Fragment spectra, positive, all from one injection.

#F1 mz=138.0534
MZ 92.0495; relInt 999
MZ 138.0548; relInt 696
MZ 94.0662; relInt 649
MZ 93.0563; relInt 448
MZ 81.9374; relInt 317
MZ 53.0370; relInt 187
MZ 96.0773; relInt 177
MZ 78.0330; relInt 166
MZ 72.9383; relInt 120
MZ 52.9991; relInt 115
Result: Formula C7H7NO2, ion [M+H]+. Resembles Trigonelline (C[n+]1cccc(C(=O)[O-])c1) but not peak for peak; possibly an isomer. Observed at 57 s.

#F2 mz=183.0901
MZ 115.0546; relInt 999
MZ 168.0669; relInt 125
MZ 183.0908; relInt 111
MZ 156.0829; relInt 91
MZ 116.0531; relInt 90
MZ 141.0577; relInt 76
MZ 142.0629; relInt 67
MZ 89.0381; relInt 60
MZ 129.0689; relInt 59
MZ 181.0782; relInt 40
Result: C12H10N2, seen as [M+H]+; assigned to Harman, Cc1nccc2c1[nH]c1ccccc12. Observed at 69 s.
Possible structures for C12H10N2 [M+H]+ (probability): Harman, Cc1nccc2c1[nH]c1ccccc12, p=92%; none of these, p=8%

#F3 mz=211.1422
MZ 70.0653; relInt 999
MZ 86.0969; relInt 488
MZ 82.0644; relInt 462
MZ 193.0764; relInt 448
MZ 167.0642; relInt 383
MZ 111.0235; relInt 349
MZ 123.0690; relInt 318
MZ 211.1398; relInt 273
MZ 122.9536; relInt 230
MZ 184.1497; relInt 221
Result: Ion formula C11H19N2O2+; adduct and structure open. Observed at 75 s.

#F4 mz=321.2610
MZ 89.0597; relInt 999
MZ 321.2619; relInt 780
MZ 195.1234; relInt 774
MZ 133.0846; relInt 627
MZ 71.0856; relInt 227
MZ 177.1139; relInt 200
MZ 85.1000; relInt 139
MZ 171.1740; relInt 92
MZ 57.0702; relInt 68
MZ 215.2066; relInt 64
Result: Likely formula C17H36O5 ([M+H]+, ion C17H37O5+). Class: Organooxygen compounds. Observed at 135 s.
Possible structures for C17H36O5 [M+H]+ (probability): 2-[2-[2-(2-nonoxyethoxy)ethoxy]ethoxy]ethanol, CCCCCCCCCOCCOCCOCCOCCO, p=49%; 2-[2-[2-[2-(7-methyloctoxy)ethoxy]ethoxy]ethoxy]ethanol, CC(C)CCCCCCOCCOCCOCCOCCO, p=4%; 2-[2-[2-[2-(2-methyloctoxy)ethoxy]ethoxy]ethoxy]ethanol, CCCCCCC(C)COCCOCCOCCOCCO, p=4%; 2-[2-[2-[2-(3-methyloctoxy)ethoxy]ethoxy]ethoxy]ethanol, CCCCCC(C)CCOCCOCCOCCOCCO, p=4%; 2-[2-[2-[2-(6-methyloctoxy)ethoxy]ethoxy]ethoxy]ethanol, CCC(C)CCCCCOCCOCCOCCOCCO, p=3%; none of these, p=36%

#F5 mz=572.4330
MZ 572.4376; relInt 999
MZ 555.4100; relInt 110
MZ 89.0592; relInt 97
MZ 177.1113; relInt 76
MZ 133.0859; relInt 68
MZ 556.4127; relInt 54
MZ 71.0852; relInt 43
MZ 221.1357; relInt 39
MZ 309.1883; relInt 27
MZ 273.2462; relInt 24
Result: Ion formula C28H62NO10+; adduct and structure open. Observed at 140 s.

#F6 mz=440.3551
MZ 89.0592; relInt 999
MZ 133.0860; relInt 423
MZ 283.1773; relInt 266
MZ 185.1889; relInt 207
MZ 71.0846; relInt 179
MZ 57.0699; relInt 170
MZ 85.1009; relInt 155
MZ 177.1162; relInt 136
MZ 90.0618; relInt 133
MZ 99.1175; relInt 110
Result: Likely formula C22H46O7 ([M+NH4]+, ion C22H50NO7+). Class: Organooxygen compounds. Observed at 142 s.
Possible structures for C22H46O7 [M+NH4]+ (probability): CCCCCCCCCCOCCOCCOCCOCCOCCOCCO, p=45%; CC(C)CCCCCCCOCCOCCOCCOCCOCCOCCO, p=6%; none of these, p=49%

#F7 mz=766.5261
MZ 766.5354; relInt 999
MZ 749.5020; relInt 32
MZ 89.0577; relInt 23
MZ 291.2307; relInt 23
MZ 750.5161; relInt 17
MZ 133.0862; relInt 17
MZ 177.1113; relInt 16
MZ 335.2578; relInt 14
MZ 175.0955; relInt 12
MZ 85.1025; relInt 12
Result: Likely formula C39H72O13 ([M+NH4]+, ion C39H76NO13+). Observed at 148 s.
Possible structures for C39H72O13 [M+NH4]+ (probability): CCCCCCCCCc1ccc(OCCOCCOCCOCCOCCOCCOCCOCCOCCOCCOCCOCCO)cc1, p=36%; none of these, p=64%

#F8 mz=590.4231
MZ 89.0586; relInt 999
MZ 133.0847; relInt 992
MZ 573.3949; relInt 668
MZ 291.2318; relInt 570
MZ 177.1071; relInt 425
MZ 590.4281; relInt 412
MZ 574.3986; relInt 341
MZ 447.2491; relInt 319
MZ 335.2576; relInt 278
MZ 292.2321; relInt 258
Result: Ion formula probably C31H60NO9+. Observed at 152 s.

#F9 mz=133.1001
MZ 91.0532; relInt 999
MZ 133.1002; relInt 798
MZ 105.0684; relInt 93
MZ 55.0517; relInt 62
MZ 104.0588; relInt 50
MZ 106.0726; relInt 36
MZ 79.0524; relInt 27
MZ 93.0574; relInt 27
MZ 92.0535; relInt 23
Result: Ion formula C10H13+; adduct and structure open. Observed at 160 s.

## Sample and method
Source: Antarctic bacteria
Acquired on: Agilent QTOF
Treatment: sodium nitroprusside (SNP)
Medium: SCA
Data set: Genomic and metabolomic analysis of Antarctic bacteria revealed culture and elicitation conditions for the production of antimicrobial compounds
